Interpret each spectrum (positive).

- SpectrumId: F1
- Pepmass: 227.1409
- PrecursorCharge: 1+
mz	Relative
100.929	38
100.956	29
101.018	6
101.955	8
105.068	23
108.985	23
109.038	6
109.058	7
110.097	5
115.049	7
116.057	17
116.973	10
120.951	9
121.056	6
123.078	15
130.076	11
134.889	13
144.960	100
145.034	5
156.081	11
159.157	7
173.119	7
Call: Unassigned. Eluted at 24.1 min.

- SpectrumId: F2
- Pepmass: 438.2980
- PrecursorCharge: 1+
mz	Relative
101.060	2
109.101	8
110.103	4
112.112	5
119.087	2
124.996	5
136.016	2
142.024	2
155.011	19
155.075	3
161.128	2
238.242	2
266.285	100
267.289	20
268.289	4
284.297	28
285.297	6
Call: C21H45NO6P+; most likely C21H44NO6P as [M+H]+. No structure assigned. Class: Glycerophospholipids. Eluted at 35.9 min.
Peaks:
- 109.101 C8H13+
- 112.112 C7H14N+
- 155.011 C3H8O5P+
- 266.285 C18H36N+

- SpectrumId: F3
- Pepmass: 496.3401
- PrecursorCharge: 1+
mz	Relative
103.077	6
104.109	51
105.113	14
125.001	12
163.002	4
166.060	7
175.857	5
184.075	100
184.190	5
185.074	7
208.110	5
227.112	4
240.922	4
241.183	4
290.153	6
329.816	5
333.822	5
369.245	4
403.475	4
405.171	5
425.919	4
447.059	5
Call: The ion is C24H51NO7P+. Class: Glycerophospholipids. Eluted at 32.7 min.
Peaks:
- 184.075 C12H10NO+
- 208.110 C8H19NO3P+

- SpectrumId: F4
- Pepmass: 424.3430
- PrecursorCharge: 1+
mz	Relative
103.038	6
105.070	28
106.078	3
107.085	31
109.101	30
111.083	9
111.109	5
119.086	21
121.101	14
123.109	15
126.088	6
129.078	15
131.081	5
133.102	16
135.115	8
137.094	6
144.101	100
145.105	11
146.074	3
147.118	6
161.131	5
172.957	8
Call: The ion is C25H46NO4+. Eluted at 34.2 min.
Peaks:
- 103.038 C4H7O3+
- 105.070 C8H9+
- 107.085 C8H11+
- 109.101 C8H13+
- 119.086 C9H11+
- 121.101 C9H13+
- 133.102 C10H13+
- 144.101 C7H14NO2+

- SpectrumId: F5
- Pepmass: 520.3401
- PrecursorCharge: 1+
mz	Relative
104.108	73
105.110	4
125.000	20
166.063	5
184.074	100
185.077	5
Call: Level 3: LPC 18:2 | C26H50NO7P | [M+H]+. Eluted at 36.0 min.
Peaks:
- 104.108 C5H14NO+
- 125.000 C2H6O4P+
- 166.063 C5H13NO3P+
- 184.074 C5H15NO4P+

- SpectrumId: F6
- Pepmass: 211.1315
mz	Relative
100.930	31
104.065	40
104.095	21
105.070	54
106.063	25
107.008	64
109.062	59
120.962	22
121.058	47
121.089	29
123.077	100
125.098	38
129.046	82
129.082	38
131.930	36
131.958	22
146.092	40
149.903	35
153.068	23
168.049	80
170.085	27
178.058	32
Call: Not annotated. Eluted at 11.8 min.

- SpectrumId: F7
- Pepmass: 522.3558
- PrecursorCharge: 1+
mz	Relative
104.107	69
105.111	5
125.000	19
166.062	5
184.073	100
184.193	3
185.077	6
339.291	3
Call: LPC 18:1, C26H52NO7P, [M+H]+; lysophosphatidylcholine by its class-specific fragments. Eluted at 33.8 min.
Peaks:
- 104.107 C5H14NO+
- 125.000 C2H6O4P+
- 184.073 C5H15NO4P+

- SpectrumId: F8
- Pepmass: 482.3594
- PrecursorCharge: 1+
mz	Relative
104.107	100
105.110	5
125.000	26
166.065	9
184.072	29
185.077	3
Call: Lipid LPC O-16:0 (C24H52NO6P, [M+H]+); chains and positions are not fixed. Eluted at 34.3 min.
Peaks:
- 104.107 C5H14NO+
- 125.000 C2H6O4P+

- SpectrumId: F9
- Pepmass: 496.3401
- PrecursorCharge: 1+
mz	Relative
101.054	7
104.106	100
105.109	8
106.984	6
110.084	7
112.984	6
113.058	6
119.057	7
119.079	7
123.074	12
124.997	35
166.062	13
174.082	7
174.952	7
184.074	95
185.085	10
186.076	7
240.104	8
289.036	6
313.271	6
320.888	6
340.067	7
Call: Fragments are those of a lysophosphatidylcholine. Mass fits LPC 16:0, C24H50NO7P, as [M+H]+. Eluted at 31.3 min.
Peaks:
- 104.106 C5H14NO+
- 166.062 C5H13NO3P+
- 184.074 C5H15NO4P+

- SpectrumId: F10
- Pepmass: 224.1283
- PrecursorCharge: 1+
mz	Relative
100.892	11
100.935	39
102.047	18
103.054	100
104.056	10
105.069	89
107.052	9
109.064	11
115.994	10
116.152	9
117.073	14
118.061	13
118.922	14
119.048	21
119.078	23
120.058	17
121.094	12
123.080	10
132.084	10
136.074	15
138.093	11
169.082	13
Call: The ion is C12H18NO3+. Eluted at 8.5 min.
Peaks:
- 102.047 C8H6+•
- 103.054 C8H7+
- 105.069 C8H9+
- 119.048 C8H7O+

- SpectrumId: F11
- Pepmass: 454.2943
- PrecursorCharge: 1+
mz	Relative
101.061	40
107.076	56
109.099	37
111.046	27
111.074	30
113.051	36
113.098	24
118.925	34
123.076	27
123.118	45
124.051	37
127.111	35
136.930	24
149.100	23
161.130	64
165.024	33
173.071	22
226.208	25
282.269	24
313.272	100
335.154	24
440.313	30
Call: LPE 16:0, C21H44NO7P, [M+H]+; lysophosphatidylethanolamine by its class-specific fragments. Eluted at 35.8 min.

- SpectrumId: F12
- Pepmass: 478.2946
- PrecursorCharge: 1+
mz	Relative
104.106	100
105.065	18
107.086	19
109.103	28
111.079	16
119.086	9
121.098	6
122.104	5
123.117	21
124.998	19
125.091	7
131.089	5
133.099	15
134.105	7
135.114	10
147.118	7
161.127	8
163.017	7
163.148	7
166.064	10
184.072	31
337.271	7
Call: Precursor ion composition C23H45NO7P+; no structure assigned. Eluted at 34.9 min.
Peaks:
- 107.086 C8H11+
- 119.086 C9H11+
- 123.117 C9H15+
- 147.118 C11H15+
- 163.148 C12H19+
- 184.072 C9H12O4+•

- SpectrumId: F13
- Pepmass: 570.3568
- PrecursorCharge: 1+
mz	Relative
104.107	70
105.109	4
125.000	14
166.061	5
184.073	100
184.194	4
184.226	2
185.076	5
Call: LPC 22:5, C30H52NO7P, [M+H]+; lysophosphatidylcholine by its class-specific fragments. Eluted at 35.9 min.
Peaks:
- 104.107 C5H14NO+
- 125.000 C2H6O4P+
- 184.073 C5H15NO4P+

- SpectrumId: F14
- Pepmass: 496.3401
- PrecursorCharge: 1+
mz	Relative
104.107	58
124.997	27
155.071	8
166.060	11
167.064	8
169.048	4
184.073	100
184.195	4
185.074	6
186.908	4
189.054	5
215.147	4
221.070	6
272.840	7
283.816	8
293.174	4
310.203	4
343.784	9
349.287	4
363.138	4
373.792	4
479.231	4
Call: Lipid: LPC 16:0 (C24H50NO7P, [M+H]+). Eluted at 30.6 min.
Peaks:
- 104.107 C5H14NO+
- 155.071 C8H11O3+
- 184.073 C5H15NO4P+
- 189.054 C11H9O3+

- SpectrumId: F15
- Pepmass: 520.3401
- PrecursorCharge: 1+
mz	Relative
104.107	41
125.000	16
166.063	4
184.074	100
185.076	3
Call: lysophosphatidylcholine; LPC 18:2; C26H50NO7P; [M+H]+. Eluted at 35.6 min.
Peaks:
- 104.107 C5H14NO+
- 125.000 C2H6O4P+
- 166.063 C5H13NO3P+
- 184.074 C5H15NO4P+

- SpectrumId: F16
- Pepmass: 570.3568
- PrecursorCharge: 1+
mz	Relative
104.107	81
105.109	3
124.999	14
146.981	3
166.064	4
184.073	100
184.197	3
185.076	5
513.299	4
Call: C30H53NO7P+; most likely C30H52NO7P as [M+H]+. No structure assigned. Class: Glycerophospholipids. Eluted at 36.4 min.
Peaks:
- 104.107 C5H14NO+
- 124.999 C2H6O4P+
- 166.064 C5H13NO3P+
- 184.073 C5H15NO4P+

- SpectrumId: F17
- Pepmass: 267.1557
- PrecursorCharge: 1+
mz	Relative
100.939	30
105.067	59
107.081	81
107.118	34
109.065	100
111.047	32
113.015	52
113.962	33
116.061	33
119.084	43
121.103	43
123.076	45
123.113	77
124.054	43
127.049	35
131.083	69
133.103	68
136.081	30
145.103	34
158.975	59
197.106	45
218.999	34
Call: Not annotated. Eluted at 32.5 min.

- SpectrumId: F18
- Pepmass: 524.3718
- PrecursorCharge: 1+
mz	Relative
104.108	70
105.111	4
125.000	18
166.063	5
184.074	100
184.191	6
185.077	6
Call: Lipid: LPC 18:0 (C26H54NO7P, [M+H]+). Eluted at 35.9 min.
Peaks:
- 104.108 C5H14NO+
- 125.000 C2H6O4P+
- 166.063 C5H13NO3P+
- 184.074 C5H15NO4P+

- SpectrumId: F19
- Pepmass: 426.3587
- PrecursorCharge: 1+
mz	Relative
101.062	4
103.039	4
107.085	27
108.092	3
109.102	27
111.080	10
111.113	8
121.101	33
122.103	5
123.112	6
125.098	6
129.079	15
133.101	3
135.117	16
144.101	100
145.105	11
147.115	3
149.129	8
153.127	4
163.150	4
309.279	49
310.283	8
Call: The ion is C25H48NO4+. Class: Fatty Acyls. Eluted at 34.6 min.
Peaks:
- 103.039 C4H7O3+
- 107.085 C8H11+
- 109.102 C8H13+
- 111.080 C7H11O+
- 121.101 C9H13+
- 135.117 C10H15+
- 144.101 C7H14NO2+
- 309.279 C20H37O2+

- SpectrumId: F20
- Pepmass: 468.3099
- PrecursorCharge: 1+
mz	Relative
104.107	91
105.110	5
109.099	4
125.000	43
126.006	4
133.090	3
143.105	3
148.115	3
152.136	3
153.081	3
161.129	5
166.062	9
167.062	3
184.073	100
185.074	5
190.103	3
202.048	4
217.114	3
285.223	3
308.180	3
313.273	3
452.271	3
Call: lysophosphatidylcholine; LPC 14:0; C22H46NO7P; [M+H]+. Eluted at 35.5 min.
Peaks:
- 104.107 C5H14NO+
- 125.000 C2H6O4P+
- 166.062 C5H13NO3P+
- 184.073 C5H15NO4P+

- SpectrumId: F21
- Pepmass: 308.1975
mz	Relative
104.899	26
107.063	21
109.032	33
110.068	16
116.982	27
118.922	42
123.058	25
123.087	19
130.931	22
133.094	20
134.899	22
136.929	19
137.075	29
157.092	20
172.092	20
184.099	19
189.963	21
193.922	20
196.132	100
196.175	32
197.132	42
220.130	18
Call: Unknown. Eluted at 7.0 min.

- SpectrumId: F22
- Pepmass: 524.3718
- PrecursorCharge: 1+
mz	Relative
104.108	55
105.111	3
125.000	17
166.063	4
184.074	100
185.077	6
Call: Level 3: LPC 18:0 | C26H54NO7P | [M+H]+. Eluted at 35.4 min.
Peaks:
- 104.108 C5H14NO+
- 125.000 C2H6O4P+
- 166.063 C5H13NO3P+
- 184.074 C5H15NO4P+

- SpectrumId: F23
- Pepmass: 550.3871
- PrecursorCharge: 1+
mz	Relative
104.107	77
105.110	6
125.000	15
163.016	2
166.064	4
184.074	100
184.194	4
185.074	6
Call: LPC 20:1, C28H56NO7P, [M+H]+; lysophosphatidylcholine by its class-specific fragments. Eluted at 36.2 min.
Peaks:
- 104.107 C5H14NO+
- 125.000 C2H6O4P+
- 184.074 C5H15NO4P+

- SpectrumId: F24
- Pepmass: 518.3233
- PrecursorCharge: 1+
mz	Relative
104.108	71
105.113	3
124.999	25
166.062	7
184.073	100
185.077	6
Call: Level 3: LPC 18:3 | C26H48NO7P | [M+H]+. Double-bond position and branching are not determined. Eluted at 35.2 min.
Peaks:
- 104.108 C5H14NO+
- 124.999 C2H6O4P+
- 184.073 C5H15NO4P+

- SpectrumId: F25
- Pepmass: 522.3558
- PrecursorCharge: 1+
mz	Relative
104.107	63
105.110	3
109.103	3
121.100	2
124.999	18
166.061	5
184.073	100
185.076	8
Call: LPC 18:1, C26H52NO7P, [M+H]+; lysophosphatidylcholine by its class-specific fragments. Eluted at 34.3 min.
Peaks:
- 104.107 C5H14NO+
- 124.999 C2H6O4P+
- 184.073 C5H15NO4P+

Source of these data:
Listed for the study as a whole: rat, mouse
Acquired on: 6530 QTOF/MS
Preparation in this study: Plasma samples from orally dosed animals analysed by LC-MS/MS on an Agilent 6530 QTOF.
Material: plasma
Time: 4 h
Study: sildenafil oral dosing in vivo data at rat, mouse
